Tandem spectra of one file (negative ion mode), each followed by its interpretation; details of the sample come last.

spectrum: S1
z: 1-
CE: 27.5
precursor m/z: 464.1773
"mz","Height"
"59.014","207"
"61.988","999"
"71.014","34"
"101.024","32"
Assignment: Formula only (level 4): ion C19H30NO12-; adduct uncertain.
Peak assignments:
- m/z 59.014 C2H3O2-

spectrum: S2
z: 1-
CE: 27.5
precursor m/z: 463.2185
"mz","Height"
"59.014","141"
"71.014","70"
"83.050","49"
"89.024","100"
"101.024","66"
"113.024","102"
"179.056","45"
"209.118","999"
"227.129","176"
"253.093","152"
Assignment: Ion C21H35O11-, likely [M-H]- of C21H36O11; structure open.
Peak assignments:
- m/z 59.014 C2H3O2-
- m/z 71.014 C3H3O2-
- m/z 83.050 C5H7O-
- m/z 89.024 C3H5O3-
- m/z 101.024 C4H5O3-
- m/z 113.024 C5H5O3-
- m/z 179.056 C6H11O6-
- m/z 209.118 C12H17O3-
- m/z 227.129 C12H19O4-
- m/z 253.093 C9H17O8-

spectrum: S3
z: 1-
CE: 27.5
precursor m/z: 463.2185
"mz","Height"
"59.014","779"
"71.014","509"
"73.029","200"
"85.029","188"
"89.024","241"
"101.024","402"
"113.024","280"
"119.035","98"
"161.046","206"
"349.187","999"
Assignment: Ion formula C21H35O11-; adduct and structure open.
Peak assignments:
- m/z 59.014 C2H3O2-
- m/z 71.014 C3H3O2-
- m/z 73.029 C3H5O2-
- m/z 85.029 C4H5O2-
- m/z 89.024 C3H5O3-
- m/z 101.024 C4H5O3-
- m/z 113.024 C5H5O3-
- m/z 119.035 C4H7O4-
- m/z 161.046 C6H9O5-
- m/z 349.187 C16H29O8-

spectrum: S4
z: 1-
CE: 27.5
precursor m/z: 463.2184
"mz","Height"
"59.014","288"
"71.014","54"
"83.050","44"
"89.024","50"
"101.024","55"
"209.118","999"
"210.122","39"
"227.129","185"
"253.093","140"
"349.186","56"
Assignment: Ion formula C21H35O11-; adduct and structure open.
Peak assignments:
- m/z 59.014 C2H3O2-
- m/z 71.014 C3H3O2-
- m/z 83.050 C5H7O-
- m/z 89.024 C3H5O3-
- m/z 101.024 C4H5O3-
- m/z 209.118 C12H17O3-
- m/z 227.129 C12H19O4-
- m/z 253.093 C9H17O8-
- m/z 349.186 C16H29O8-

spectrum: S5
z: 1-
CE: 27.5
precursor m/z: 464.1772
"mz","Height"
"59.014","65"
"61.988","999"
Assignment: The ion is best explained as C19H30NO12-.
Peak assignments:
- m/z 59.014 C2H3O2-

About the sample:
Study organism: Stemona japonica
Mass spectrometer: Q Exactive
Dataset: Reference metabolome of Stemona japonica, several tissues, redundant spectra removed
